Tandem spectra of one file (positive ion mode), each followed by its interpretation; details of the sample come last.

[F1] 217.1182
72.0810|100 (C4H10N+ (C5H7NO4 lost)), 116.0706|91 (C5H10NO2+ (C4H7NO2 lost)), 74.0602|31 (C3H8NO+ (C6H9NO3 lost)), 88.0393|14 (C3H6NO2+ (C6H11NO2 lost)), 70.0654|12 (C4H8N+ (C5H9NO4 lost)), 172.0968|11 (C8H14NO3+ (CH3NO lost)), 217.1206|9 (C9H17N2O4+ precursor), 126.0913|5 (C7H12NO+ (C2H5NO3 lost)), 117.0740|5, 55.0547|5 (C4H7+ (C5H10N2O4 lost)), 199.1076|5 (C9H15N2O3+ (H2O lost)), 118.0861|4, 56.0499|3, 84.0808|3, 73.0844|3, 128.0704|2, 84.0444|2, 171.1492|2
Interpretation: Ion C9H17N2O4+, likely [M+H]+ of C9H16N2O4; structure open. Likely class: Carboxylic acids and derivatives. Eluted at 22 s.
Chance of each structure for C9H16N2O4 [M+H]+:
  H-thr-pro-oh, CC(O)C(N)C(=O)N1CCCC1C(=O)O 0.30
  none of these 0.70

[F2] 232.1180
102.0549|100 (C4H8NO2+ (C6H10O3 lost)), 186.1125|82 (C9H16NO3+ (CH2O2 lost)), 142.0863|57 (C7H12NO2+ (C3H6O3 lost)), 56.0499|54 (C3H6N+ (C7H12O5 lost)), 232.1158|48 (C10H18NO5+ precursor), 140.1069|31 (C8H14NO+ (C2H4O4 lost)), 188.0918|24 (C8H14NO4+ (C2H4O lost)), 74.0603|14 (C3H8NO+ (C7H10O4 lost)), 132.0655|14 (C5H10NO3+ (C5H8O2 lost)), 86.0964|11 (C5H12N+ (C5H6O5 lost)), 84.0809|11 (C5H10N+ (C5H8O5 lost)), 173.0805|10 (C8H13O4+ (C2H5NO lost)), 84.0444|10 (C4H6NO+ (C6H12O4 lost)), 114.0911|9 (C6H12NO+ (C4H6O4 lost)), 116.0705|7 (C5H10NO2+ (C5H8O3 lost)), 88.1120|7 (C5H14N+ (C5H4O5 lost)), 146.0813|7 (C6H12NO3+ (C4H6O2 lost)), 57.0703|7 (C4H9+ (C6H9NO5 lost))
Interpretation: Ion C10H18NO5+, likely [M+H]+ of C10H17NO5; structure open. Likely class: Carboxylic acids and derivatives. Eluted at 27 s.

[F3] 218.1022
72.0810|100 (C4H10N+ (C5H6O5 lost)), 116.0706|31 (C5H10NO2+ (C4H6O3 lost)), 218.1023|24 (C9H16NO5+ precursor), 73.0843|10, 74.0603|8 (C3H8NO+ (C6H8O4 lost)), 55.0547|5 (C4H7+ (C5H9NO5 lost)), 88.0394|5 (C3H6NO2+ (C6H10O3 lost)), 172.0968|4 (C8H14NO3+ (CH2O2 lost)), 118.0861|4 (C5H12NO2+ (C4H4O3 lost)), 87.0442|4, 86.0601|3, 200.0917|3, 86.0965|3, 190.9521|3, 60.0448|3, 172.9414|2, 56.0499|2, 132.1018|2
Interpretation: Ion C9H16NO5+, likely [M+H]+ of C9H15NO5; structure open. Likely class: Carboxylic acids and derivatives. Eluted at 30 s.

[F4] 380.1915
144.0655|100 (C6H10NO3+), 162.0760|100 (C6H12NO4+), 134.0811|63 (C5H12NO3+), 326.1597|25 (C16H24NO6+ (3 H2O lost)), 151.0753|23 (C9H11O2+), 86.0964|19 (C5H12N+), 201.1116|18 (C10H17O4+ (C6H13NO5 lost)), 183.1017|17 (C10H15O3+ (C6H15NO6 lost)), 181.0860|15 (C10H13O3+ (C6H17NO6 lost)), 114.0549|13 (C5H8NO2+), 70.0655|11 (C4H8N+), 88.0393|11 (C3H6NO2+), 121.0648|11 (C8H9O+), 110.0712|10, 186.0763|9 (C8H12NO4+ (C8H18O5 lost)), 362.1805|9 (C16H28NO8+ (H2O lost)), 344.1690|9 (C16H26NO7+ (2 H2O lost)), 158.0810|8 (C7H12NO3+)
Interpretation: Level 4: C16H30NO9+. Eluted at 30 s.

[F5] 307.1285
188.0705|100 (C11H10NO2+ (C4H9NO3 lost)), 74.0602|89 (C3H8NO+), 234.0761|55 (C12H12NO4+ (C3H7NO lost)), 116.0706|22 (C5H10NO2+ (C10H9NO3 lost)), 144.0806|21 (C10H10N+ (C5H9NO5 lost)), 86.0965|16 (C5H12N+), 87.0440|16 (C4H7O2+), 56.0499|10 (C3H6N+), 142.0654|9 (C10H8N+ (C5H11NO5 lost)), 58.0657|8 (C3H8N+), 110.0714|7, 70.0655|7 (C4H8N+), 159.0919|6 (C10H11N2+ (C5H8O5 lost)), 189.0737|6, 60.0449|5 (C2H6NO+), 72.0810|5 (C4H10N+), 122.0806|5 (C4H12NO3+ (C11H7NO2 lost)), 84.0446|3
Interpretation: Best ion formula, uncertain: C15H19N2O5+. Eluted at 39 s.
Chance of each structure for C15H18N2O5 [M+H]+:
  CC(O)C(NC(Cc1c[nH]c2ccccc12)C(=O)O)C(=O)O 0.13
  none of these 0.87

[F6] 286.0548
222.0399|100 (C10H8NO5+ (CH2O2 + H2O lost)), 182.0448|86 (C8H8NO4+ (C3H4O4 lost)), 196.0599|70 (C9H10NO4+ (C2H2O4 lost)), 208.0236|65 (C9H6NO5+ (C2H6O3 lost)), 194.0443|60 (C9H8NO4+ (C2H4O4 lost)), 86.0964|52, 222.0048|49, 154.0496|47 (C7H8NO3+ (C4H4O5 lost)), 194.0080|39, 70.0653|39 (C4H8N+), 210.0398|37 (C9H8NO5+ (C2H4O3 lost)), 72.0810|37, 183.1129|27, 116.0706|26, 254.0293|25 (C10H8NO7+ (CH4O lost)), 236.0193|21 (C10H6NO6+ (CH6O2 lost)), 168.0287|20 (C7H6NO4+ (C4H6O4 lost)), 89.0598|19
Interpretation: Best ion formula, uncertain: C11H12NO8+. Eluted at 40 s.

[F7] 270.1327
149.0599|100 (C9H9O2+ (C4H11NO3 lost)), 121.0647|78 (C8H9O+ (C5H11NO4 lost)), 270.1334|69 (C13H20NO5+ precursor), 210.1119|30 (C11H16NO3+ (C2H4O2 lost)), 178.0862|22 (C10H12NO2+ (C3H8O3 lost)), 86.0965|22 (C5H12N+ (C8H8O5 lost)), 104.0703|17 (C4H10NO2+ (C9H10O3 lost)), 72.0810|15 (C4H10N+ (C9H10O5 lost)), 110.0714|8, 140.0702|8 (C7H10NO2+ (C6H10O3 lost)), 150.0917|7 (C9H12NO+ (C4H8O4 lost)), 70.0654|7 (C4H8N+), 166.0861|7 (C9H12NO2+ (C4H8O3 lost)), 84.9597|7, 252.1228|6 (C13H18NO4+ (H2O lost)), 97.0648|6 (C6H9O+ (C7H11NO4 lost)), 141.9959|6, 89.0601|5 (C4H9O2+ (C9H11NO3 lost))
Interpretation: Ion C13H20NO5+, likely [M+H]+ of C13H19NO5; structure open. Likely class: Carboxylic acids and derivatives. Eluted at 56 s.
Chance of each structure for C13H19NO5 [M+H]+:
  COC(=O)C(NCC(O)C(O)CO)c1ccccc1 (in silico) 0.14
  O=C(O)C(Cc1ccccc1)NCC(O)C(O)CO 0.04
  none of these 0.82

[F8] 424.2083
136.0757|100 (C8H10NO+), 86.0965|79 (C5H12N+), 249.1595|49 (C14H21N2O2+ (C6H9NO5 lost)), 102.0913|24 (C5H12NO+), 277.1542|14 (C15H21N2O3+ (C5H9NO4 lost)), 120.0808|11 (C8H10N+), 84.0445|10 (C4H6NO+), 311.1231|6 (C14H19N2O6+ (C6H11NO lost)), 148.0604|6 (C5H10NO4+), 102.0551|3, 58.0655|3, 72.0812|3, 250.1639|3, 129.1019|3, 191.8586|3, 70.0651|3, 137.0802|3, 130.0504|3
Interpretation: Ion C20H30N3O7+, likely [M+H]+ of C20H29N3O7; structure open. Eluted at 61 s.
Chance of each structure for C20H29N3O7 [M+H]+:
  Tyr-Leu-Glu, CC(C)CC(NC(=O)C(N)Cc1ccc(O)cc1)C(=O)NC(CCC(=O)O)C(=O)O 0.49
  Tyr-Ile-Glu, CCC(C)C(NC(=O)C(N)Cc1ccc(O)cc1)C(=O)NC(CCC(=O)O)C(=O)O 0.05
  none of these 0.46

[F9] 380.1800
58.0656|100 (C3H8N+), 120.0808|57 (C8H10N+), 205.1336|23 (C12H17N2O+ (C6H9NO5 lost)), 72.0810|18 (C4H10N+), 295.1281|16 (C14H19N2O5+ (C4H7NO lost)), 219.1494|15 (C13H19N2O+ (C5H7NO5 lost)), 233.1288|12 (C13H17N2O2+ (C5H9NO4 lost)), 380.1817|6 (C18H26N3O6+ precursor), 148.0601|6 (C5H10NO4+), 86.0965|6 (C5H12N+), 102.0915|4 (C5H12NO+), 70.0656|2, 247.1433|2, 281.1139|2, 148.0764|2, 237.1237|1, 116.0705|1, 60.0448|1
Interpretation: Ion C18H26N3O6+, likely [M+H]+ of C18H25N3O6; structure open. Eluted at 63 s.

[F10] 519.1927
102.0550|100 (C4H8NO2+), 158.0447|53 (C6H8NO4+), 72.0810|52 (C4H10N+), 88.0393|51 (C3H6NO2+), 130.0498|49 (C5H8NO3+), 118.0862|48 (C5H12NO2+), 102.0913|44 (C5H12NO+), 227.0660|43 (C9H11N2O5+), 245.0770|39 (C9H13N2O6+), 84.0446|34 (C4H6NO+), 233.1137|34 (C9H17N2O5+), 187.1077|27 (C8H15N2O3+), 86.0963|24 (C5H12N+), 58.0655|20 (C3H8N+), 287.0877|15 (C11H15N2O7+), 199.0722|13 (C8H11N2O4+), 181.0616|12 (C8H9N2O3+), 84.0810|10 (C5H10N+)
Interpretation: Ion C20H31N4O12+, likely [M+H]+ of C20H30N4O12; structure open. Likely class: Carboxylic acids and derivatives. Eluted at 85 s.
Chance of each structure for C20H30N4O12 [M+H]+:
  CC(=O)NC(CC(=O)O)C(=O)NC(CCC(=O)O)C(=O)NC(CC(=O)O)C(=O)NC(C(=O)O)C(C)C (in silico) 0.17
  CC(=O)NC(CC(=O)O)C(=O)NC(CCC(=O)O)C(=O)NC(C(=O)NC(CC(=O)O)C(=O)O)C(C)C 0.05
  CC(=O)N(C(=O)C(NC(=O)C(CCC(=O)O)NC(=O)C(N)CC(=O)O)C(C)C)C(CC(=O)O)C(=O)O 0.04
  none of these 0.74

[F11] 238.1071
88.0393|100 (C3H6NO2+ (C9H10O2 lost)), 60.0448|17 (C2H6NO+ (C10H10O3 lost)), 238.1073|14 (C12H16NO4+ precursor), 89.0597|12 (C4H9O2+ (C8H7NO2 lost)), 121.0647|8 (C8H9O+ (C4H7NO3 lost)), 58.0656|6 (C3H8N+ (C9H8O4 lost)), 132.0807|5 (C9H10N+ (C3H6O4 lost)), 133.0858|5 (C6H13O3+ (C6H3NO lost)), 91.0541|4 (C7H7+ (C5H9NO4 lost)), 192.1016|4, 87.0441|3, 131.0492|3, 73.0287|2, 163.0755|2, 160.0758|2, 116.0706|2, 220.0284|2, 84.9597|2
Interpretation: Ion C12H16NO4+, likely [M+H]+ of C12H15NO4; structure open. Likely class: Carboxylic acids and derivatives. Eluted at 90 s.
Chance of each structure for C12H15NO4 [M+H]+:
  COC(=O)C(CNCC(=O)O)c1ccccc1 (in silico) 0.21
  none of these 0.79

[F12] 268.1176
118.0499|100 (C4H8NO3+ (C9H10O2 lost)), 73.0287|24 (C3H5O2+ (C10H13NO3 lost)), 268.1178|23 (C13H18NO5+ precursor), 89.0598|18 (C4H9O2+ (C9H9NO3 lost)), 90.0550|14 (C3H8NO2+ (C10H10O3 lost)), 72.0447|11 (C3H6NO+ (C10H12O4 lost)), 133.0861|8 (C6H13O3+ (C7H5NO2 lost)), 222.1127|7 (C12H16NO3+ (CH2O2 lost)), 121.0648|7 (C8H9O+ (C5H9NO4 lost)), 86.0964|6 (C5H12N+ (C8H6O5 lost)), 60.0449|5 (C2H6NO+), 110.0711|3, 129.1023|3, 84.0445|3, 144.0809|3, 195.1226|3, 84.0808|3, 156.0771|3
Interpretation: Best ion formula, uncertain: C13H18NO5+. Eluted at 92 s.
Chance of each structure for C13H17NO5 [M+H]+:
  COc1ccc(C(=O)CCNC(CO)C(=O)O)cc1 0.24
  none of these 0.76

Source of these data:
Source given for the study: environmental samples
Acquired on: Q Exactive
Preparation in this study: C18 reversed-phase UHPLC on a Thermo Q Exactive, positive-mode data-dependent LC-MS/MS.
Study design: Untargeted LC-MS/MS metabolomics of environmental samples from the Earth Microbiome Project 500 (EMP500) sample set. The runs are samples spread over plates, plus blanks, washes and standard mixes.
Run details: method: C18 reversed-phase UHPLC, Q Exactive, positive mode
Study: EMP 500 Metabolomics
